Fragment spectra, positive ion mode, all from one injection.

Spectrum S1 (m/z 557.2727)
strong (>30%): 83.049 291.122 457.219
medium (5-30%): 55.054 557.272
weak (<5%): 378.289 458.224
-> Ion C29H42NaO9+, likely [M+Na]+ of C29H42O9; structure open. RT 5.2 min.
Annotated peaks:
- 557.272: C29H42NaO9+ precursor
- 291.122: C16H19O5+
- 83.049: C5H7O+
- 55.054: C4H7+

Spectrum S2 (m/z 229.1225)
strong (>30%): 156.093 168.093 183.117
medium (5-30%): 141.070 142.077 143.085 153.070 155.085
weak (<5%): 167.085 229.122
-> The ion is C15H17O2+. RT 3.4 min.
Annotated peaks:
- 229.122: C15H17O2+ precursor
- 183.117: C14H15+ (CH2O2 lost)
- 168.093: C13H12+•
- 167.085: C13H11+ (C2H6O2 lost)
- 156.093: C12H12+•
- 155.085: C12H11+ (C3H6O2 lost)
- 153.070: C12H9+ (C3H8O2 lost)
- 143.085: C11H11+ (C4H6O2 lost)
- 141.070: C11H9+ (C4H8O2 lost)

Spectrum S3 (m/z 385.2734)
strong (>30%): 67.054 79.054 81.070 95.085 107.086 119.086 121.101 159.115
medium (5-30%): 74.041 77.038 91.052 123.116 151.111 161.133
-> The ion is C25H37O3+. RT 5.5 min.
Annotated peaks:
- 161.133: C12H17+
- 151.111: C10H15O+
- 123.116: C9H15+
- 121.101: C9H13+
- 107.086: C8H11+
- 95.085: C7H11+
- 81.070: C6H9+
- 79.054: C6H7+
- 77.038: C6H5+
- 67.054: C5H7+

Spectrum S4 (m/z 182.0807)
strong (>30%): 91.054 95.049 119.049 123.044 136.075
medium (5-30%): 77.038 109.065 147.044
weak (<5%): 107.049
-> Putatively Tyrosine (C9H11NO3, [M+H]+): NC(Cc1ccc(O)cc1)C(=O)O. RT 0.6 min.
Annotated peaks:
- 147.044: C9H7O2+ (H2O + NH3 lost)
- 136.075: C8H10NO+ tyrosine immonium
- 123.044: C7H7O2+ (C2H5NO lost)
- 119.049: C8H7O+ (CH5NO2 lost)
- 109.065: C7H9O+ from *Cc1ccc(O)cc1
- 107.049: C7H7O+ hydroxybenzyl
- 95.049: C6H7O+ from *c1ccc(O)cc1
- 91.054: C7H7+ benzyl/tropylium
- 77.038: C6H5+ phenyl

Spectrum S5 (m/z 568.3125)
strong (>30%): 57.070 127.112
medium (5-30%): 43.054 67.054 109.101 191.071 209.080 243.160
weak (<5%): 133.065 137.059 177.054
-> Ion C29H46NO10+, likely [M+NH4]+ of C29H42O10; structure open. Class: Benzodioxoles. RT 4.5 min.
Structure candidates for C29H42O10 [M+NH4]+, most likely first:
- Neohelmanthicin B, CC=C(C)C(=O)OC(c1cc(OC)c2c(c1)OCO2)C(C)OC(=O)C(C)(O)C(C)OC(=O)CCCCCCC: 0.35
- not listed: 0.65
Annotated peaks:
- 209.080: C11H13O4+
- 177.054: C10H9O3+
- 137.059: C8H9O2+
- 133.065: C9H9O+
- 127.112: C8H15O+
- 109.101: C8H13+
- 67.054: C5H7+
- 57.070: C4H9+
- 43.054: C3H7+

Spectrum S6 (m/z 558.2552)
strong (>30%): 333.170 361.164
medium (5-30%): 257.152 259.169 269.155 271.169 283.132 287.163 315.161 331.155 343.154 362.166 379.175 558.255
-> Ion C26H40NO12+, likely [M+NH4]+ of C26H36O12; structure open. RT 1.4 min.
Annotated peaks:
- 558.255: C26H40NO12+ precursor
- 379.175: C20H27O7+
- 361.164: C20H25O6+
- 333.170: C19H25O5+
- 287.163: C18H23O3+
- 283.132: C18H19O3+
- 271.169: C18H23O2+
- 259.169: C17H23O2+
- 257.152: C17H21O2+

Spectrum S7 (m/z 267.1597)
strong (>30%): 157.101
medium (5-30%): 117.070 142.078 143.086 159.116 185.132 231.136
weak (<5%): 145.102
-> Ion C15H23O4+, likely [M+H]+ of C15H22O4; structure open. RT 1.4 min.
Annotated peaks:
- 185.132: C14H17+ (CH6O4 lost)
- 159.116: C12H15+
- 157.101: C12H13+
- 143.086: C11H11+
- 142.078: C11H10+•
- 117.070: C9H9+

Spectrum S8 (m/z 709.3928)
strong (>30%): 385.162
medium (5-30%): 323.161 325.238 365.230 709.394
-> Unassigned. RT 5.8 min.

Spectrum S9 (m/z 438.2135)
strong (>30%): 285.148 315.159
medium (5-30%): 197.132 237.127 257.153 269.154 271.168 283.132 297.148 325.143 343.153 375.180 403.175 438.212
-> Ion C22H32NO8+, likely [M+NH4]+ of C22H28O8; structure open. RT 1.9 min.
Annotated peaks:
- 438.212: C22H32NO8+ precursor
- 403.175: C22H27O7+ (H2O + NH3 lost)
- 375.180: C21H27O6+ (CH5NO2 lost)
- 343.153: C20H23O5+ (C2H9NO3 lost)
- 325.143: C20H21O4+
- 315.159: C19H23O4+
- 297.148: C19H21O3+
- 285.148: C18H21O3+
- 271.168: C18H23O2+
- 269.154: C18H21O2+
- 257.153: C17H21O2+
- 237.127: C17H17O+
- 197.132: C15H17+

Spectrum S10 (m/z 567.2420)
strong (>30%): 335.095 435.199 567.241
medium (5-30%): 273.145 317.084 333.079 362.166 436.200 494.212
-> Ion C26H40NaO12+, likely [M+Na]+ of C26H40O12; structure open. RT 1.5 min.
Annotated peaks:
- 567.241: C26H40NaO12+ precursor
- 435.199: C21H32NaO8+
- 335.095: C11H20NaO10+
- 317.084: C11H18NaO9+
- 273.145: C15H22NaO3+

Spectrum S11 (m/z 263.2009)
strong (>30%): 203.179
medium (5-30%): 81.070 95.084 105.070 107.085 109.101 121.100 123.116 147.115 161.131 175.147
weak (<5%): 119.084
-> The ion is C17H27O2+. RT 4.6 min.
Annotated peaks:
- 203.179: C15H23+ (C2H4O2 lost)
- 175.147: C13H19+ (C4H8O2 lost)
- 123.116: C9H15+
- 121.100: C9H13+
- 119.084: C9H11+
- 109.101: C8H13+
- 107.085: C8H11+
- 105.070: C8H9+
- 95.084: C7H11+
- 81.070: C6H9+

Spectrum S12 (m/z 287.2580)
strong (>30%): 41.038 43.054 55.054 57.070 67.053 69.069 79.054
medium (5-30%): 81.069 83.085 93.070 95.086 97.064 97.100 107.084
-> Ion C17H35O3+, likely [M+H]+ of C17H34O3; structure open. RT 3.9 min.
Structure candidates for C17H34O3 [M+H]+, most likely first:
- methyl 10-hydroxyhexadecanoate, CCCCCCC(O)CCCCCCCCC(=O)OC: 0.18
- methyl 9-hydroxyhexadecanoate, CCCCCCCC(O)CCCCCCCC(=O)OC: 0.13
- methyl 11-hydroxyhexadecanoate, CCCCCC(O)CCCCCCCCCC(=O)OC: 0.06
- methyl 12-hydroxyhexadecanoate, CCCCC(O)CCCCCCCCCCC(=O)OC: 0.04
- not listed: 0.59
Annotated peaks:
- 97.100: C7H13+
- 97.064: C6H9O+
- 95.086: C7H11+
- 93.070: C7H9+
- 83.085: C6H11+
- 79.054: C6H7+
- 69.069: C5H9+
- 67.053: C5H7+
- 57.070: C4H9+
- 55.054: C4H7+
- 43.054: C3H7+
- 41.038: C3H5+

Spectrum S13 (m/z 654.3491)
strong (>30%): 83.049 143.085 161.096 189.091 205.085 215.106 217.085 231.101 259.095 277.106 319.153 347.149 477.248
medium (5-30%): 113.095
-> Ion C33H52NO12+, likely [M+NH4]+ of C33H48O12; structure open. Class: Carboxylic acids and derivatives. RT 3.9 min.
Structure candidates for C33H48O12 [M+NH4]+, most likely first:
- CC=C(C)C(=O)OC1C(C)=C2C(C1OC(=O)CCCCCC)C(C)(OC(C)=O)CC(OC(=O)CCC)C1(O)C2OC(=O)C1(C)O (in silico): 0.13
- CC=C(C)C(=O)OC1C(C)=C2C(C1OC(=O)CCCCCCC)C(C)(OC(C)=O)CC(OC(=O)CC)C1(O)C2OC(=O)C1(C)O: 0.07
- CC=C(C)C(=O)OC1C(C)=C2C(C1OC(=O)CCCCC)C(C)(OC(C)=O)CC(OC(=O)CCC)C1(O)C2OC2OCOC21C: 0.03
- not listed: 0.77
Annotated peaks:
- 477.248: C26H37O8+
- 347.149: C19H23O6+
- 319.153: C18H23O5+
- 277.106: C15H17O5+
- 259.095: C15H15O4+
- 231.101: C14H15O3+
- 217.085: C13H13O3+
- 215.106: C14H15O2+
- 205.085: C12H13O3+
- 189.091: C12H13O2+
- 161.096: C11H13O+
- 143.085: C11H11+
- 113.095: C7H13O+
- 83.049: C5H7O+

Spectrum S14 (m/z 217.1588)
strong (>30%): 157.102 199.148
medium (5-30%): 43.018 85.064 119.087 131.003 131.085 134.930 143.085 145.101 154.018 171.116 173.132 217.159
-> The ion is C15H21O+. RT 1.4 min.
Structure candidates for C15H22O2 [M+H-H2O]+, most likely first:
- C=C(C(=O)O)C1CC=C2CCCC(C)C2(C)C1: 0.14
- not listed: 0.86
Annotated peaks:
- 217.159: C15H21O+ precursor
- 199.148: C15H19+ (H2O lost)
- 173.132: C13H17+ (C2H4O lost)
- 171.116: C13H15+ (C2H6O lost)
- 157.102: C12H13+ (C3H8O lost)
- 145.101: C11H13+ (C4H8O lost)
- 143.085: C11H11+ (C4H10O lost)
- 131.085: C10H11+ (C5H10O lost)
- 85.064: C5H9O+
- 43.018: C2H3O+

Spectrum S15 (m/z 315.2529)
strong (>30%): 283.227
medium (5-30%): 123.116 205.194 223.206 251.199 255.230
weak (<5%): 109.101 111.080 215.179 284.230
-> Ion C18H35O4+, likely [M+H]+ of C18H34O4; structure open. RT 4.9 min.
Structure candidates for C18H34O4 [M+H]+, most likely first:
- Dimethyl hexadecanedioate, COC(=O)CCCCCCCCCCCCCCC(=O)OC: 0.48
- not listed: 0.52
Annotated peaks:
- 283.227: C17H31O3+ (CH4O lost)
- 223.206: C15H27O+ (C3H8O3 lost)
- 215.179: C16H23+
- 205.194: C15H25+
- 123.116: C9H15+
- 111.080: C7H11O+
- 109.101: C8H13+

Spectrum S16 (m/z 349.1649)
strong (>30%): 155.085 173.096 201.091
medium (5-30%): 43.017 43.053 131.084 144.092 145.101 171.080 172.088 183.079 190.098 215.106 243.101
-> Best ion formula, uncertain: C19H25O6+. RT 2.6 min.
Annotated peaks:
- 243.101: C15H15O3+
- 215.106: C14H15O2+
- 201.091: C13H13O2+
- 183.079: C13H11O+
- 173.096: C12H13O+
- 172.088: C12H12O+•
- 171.080: C12H11O+
- 155.085: C12H11+
- 145.101: C11H13+
- 144.092: C11H12+•
- 43.053: C3H7+
- 43.017: C2H3O+

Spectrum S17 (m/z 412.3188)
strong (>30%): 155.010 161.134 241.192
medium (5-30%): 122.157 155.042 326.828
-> The ion is C25H43NNaO2+. This ion alone may not settle the call. RT 5.1 min.

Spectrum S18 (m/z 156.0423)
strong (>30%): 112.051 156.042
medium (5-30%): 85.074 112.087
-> The ion is C3H11NO4P+. RT 9.8 min.

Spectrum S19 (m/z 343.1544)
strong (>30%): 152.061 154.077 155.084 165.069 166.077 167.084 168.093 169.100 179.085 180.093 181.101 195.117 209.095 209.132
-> The ion is C20H23O5+. RT 2.3 min.
Annotated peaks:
- 209.132: C16H17+
- 195.117: C15H15+
- 181.101: C14H13+
- 180.093: C14H12+•
- 179.085: C14H11+
- 169.100: C13H13+
- 168.093: C13H12+•
- 167.084: C13H11+
- 166.077: C13H10+•
- 165.069: C13H9+
- 154.077: C12H10+•
- 152.061: C12H8+•

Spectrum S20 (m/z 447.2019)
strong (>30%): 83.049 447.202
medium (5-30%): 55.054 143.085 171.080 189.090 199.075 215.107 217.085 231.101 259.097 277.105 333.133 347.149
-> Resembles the [M+H]+ spectrum of Tifruticin, desoxy-3-dehydro-15-hydroxy (C=C1C(=O)OC2C=C(CO)C(=O)C=CC(C)(O)CC(OC(=O)C(C)=CC)C12, m/z 377.1595); the precursor differs by +C4H6O. (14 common, 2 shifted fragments) That gives C24H30O8 ([M+H]+). Treat the relationship as a lead only. RT 3.1 min.
Annotated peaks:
- 447.202: C24H31O8+ precursor
- 347.149: C19H23O6+
- 277.105: C15H17O5+
- 259.097: C15H15O4+
- 231.101: C14H15O3+
- 217.085: C13H13O3+
- 215.107: C14H15O2+
- 199.075: C13H11O2+
- 189.090: C12H13O2+
- 171.080: C12H11O+
- 143.085: C11H11+
- 83.049: C5H7O+
- 55.054: C4H7+

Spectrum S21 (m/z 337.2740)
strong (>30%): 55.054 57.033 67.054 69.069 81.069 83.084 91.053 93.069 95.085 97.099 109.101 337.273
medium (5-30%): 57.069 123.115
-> The ion is C21H37O3+. RT 3.9 min.
Annotated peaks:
- 337.273: C21H37O3+ precursor
- 109.101: C8H13+
- 95.085: C7H11+
- 93.069: C7H9+
- 91.053: C7H7+
- 83.084: C6H11+
- 81.069: C6H9+
- 69.069: C5H9+
- 67.054: C5H7+
- 57.069: C4H9+
- 57.033: C3H5O+
- 55.054: C4H7+

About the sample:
Species: Thapsia garganica
Preparation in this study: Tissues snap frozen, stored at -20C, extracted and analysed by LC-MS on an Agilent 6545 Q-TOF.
Data set: Thapsia Chemical Defense
Accession: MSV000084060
